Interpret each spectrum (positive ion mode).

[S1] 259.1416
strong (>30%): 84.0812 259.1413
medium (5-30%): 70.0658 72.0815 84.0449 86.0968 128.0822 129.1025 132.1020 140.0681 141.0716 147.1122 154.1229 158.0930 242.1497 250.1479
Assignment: C13H20N2NaO2+; most likely C13H20N2O2 as [M+Na]+. No structure assigned. This ion alone may not settle the call. Elutes at 0.8 min.
Peak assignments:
70.0658 = C4H8N+
72.0815 = C4H10N+
84.0449 = C4H6NO+
84.0812 = C5H10N+
86.0968 = C5H12N+
129.1025 = C6H13N2O+
132.1020 = C6H14NO2+
140.0681 = C5H11NNaO2+
147.1122 = C6H15N2O2+
154.1229 = C9H16NO+
259.1413 = C13H20N2NaO2+ (precursor)

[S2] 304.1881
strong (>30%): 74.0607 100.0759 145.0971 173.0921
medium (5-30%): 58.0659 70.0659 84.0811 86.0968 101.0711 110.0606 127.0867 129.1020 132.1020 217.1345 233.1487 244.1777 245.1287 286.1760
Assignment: C13H26N3O5+; most likely C13H25N3O5 as [M+H]+. No structure assigned. Likely class: Polypeptides. Elutes at 0.9 min.
Possible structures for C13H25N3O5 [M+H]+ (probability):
Ala-Thr-Leu, CC(C)CC(NC(=O)C(NC(=O)C(C)N)C(C)O)C(=O)O, p=0.11
Thr-Ala-Leu, CC(C)CC(NC(=O)C(C)NC(=O)C(N)C(C)O)C(=O)O, p=0.06
Ala-Thr-Ile, CCC(C)C(NC(=O)C(NC(=O)C(C)N)C(C)O)C(=O)O, p=0.04
not listed, p=0.79
Peak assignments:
58.0659 = C3H8N+
70.0659 = C4H8N+
74.0607 = C3H8NO+
84.0811 = C5H10N+
86.0968 = C5H12N+
100.0759 = C5H10NO+
101.0711 = C4H9N2O+
110.0606 = C6H8NO+
127.0867 = C6H11N2O+
129.1020 = C6H13N2O+
132.1020 = C6H14NO2+
145.0971 = C6H13N2O2+
173.0921 = C7H13N2O3+
286.1760 = C13H24N3O4+ loss of H2O

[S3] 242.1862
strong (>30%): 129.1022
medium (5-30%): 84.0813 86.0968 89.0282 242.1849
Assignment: Composition C12H24N3O2+; not identified further. Likely class: Carboxylic acids and derivatives. Elutes at 2.0 min.
Possible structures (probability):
isoleucyl-lysine, CCC(C)C(N)C(=O)NC(CCCCN)C(=O)O as [M+H-H2O]+, p=0.09
3-(4-aminobutyl)-6-(2-methylpropyl)piperazine-2,5-dione, CC(C)CC1NC(=O)C(CCCCN)NC1=O as [M+H]+, p=0.08
not listed, p=0.83
Peak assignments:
84.0813 = C5H10N+
86.0968 = C5H12N+
129.1022 = C6H13N2O+
242.1849 = C12H24N3O2+ (precursor)

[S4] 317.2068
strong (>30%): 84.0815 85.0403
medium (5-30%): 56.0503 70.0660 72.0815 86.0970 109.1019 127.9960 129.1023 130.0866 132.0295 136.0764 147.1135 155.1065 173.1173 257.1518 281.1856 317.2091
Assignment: C15H29N2O5+; most likely C15H28N2O5 as [M+H]+. No structure assigned. Elutes at 2.2 min.
Possible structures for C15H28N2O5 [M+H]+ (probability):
9-[[(1S)-5-amino-1-carboxypentyl]amino]-9-oxononanoic acid, NCCCCC(NC(=O)CCCCCCCC(=O)O)C(=O)O (in silico), p=0.13
9-[[(5S)-5-amino-5-carboxypentyl]amino]-9-oxononanoic acid, NC(CCCCNC(=O)CCCCCCCC(=O)O)C(=O)O, p=0.08
not listed, p=0.79
Peak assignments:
56.0503 = C3H6N+
70.0660 = C4H8N+
72.0815 = C4H10N+
84.0815 = C5H10N+
85.0403 = C3H5N2O+
86.0970 = C5H12N+
109.1019 = C8H13+
129.1023 = C6H13N2O+
130.0866 = C6H12NO2+
132.0295 = C4H6NO4+
136.0764 = C8H10NO+
147.1135 = C6H15N2O2+
155.1065 = C9H15O2+
173.1173 = C9H17O3+
281.1856 = C15H25N2O3+ loss of 2 H2O
317.2091 = C15H29N2O5+ (precursor)

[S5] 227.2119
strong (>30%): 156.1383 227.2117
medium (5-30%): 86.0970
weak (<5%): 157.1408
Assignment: Composition C13H27N2O+; not identified further. Elutes at 2.4 min.
Peak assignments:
86.0970 = C5H12N+
156.1383 = C9H18NO+ loss of C4H9N
227.2117 = C13H27N2O+ (precursor)

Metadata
Source: Rattus norvegicus
Mass spectrometer: Q Exactive
Run details: latitude and longitude as deposited: 42.06 N, 87.67 W; strain: Sprague Dawley; treatment: prebiotic diet (GOS and polydextrose); method: C18 reverse phase, positive mode, Q Exactive; material: feces; time: time point 2; extract: methanol-water methanol-water (1:1)
Dataset: ONR Primary - Stool and Plasma
Accession: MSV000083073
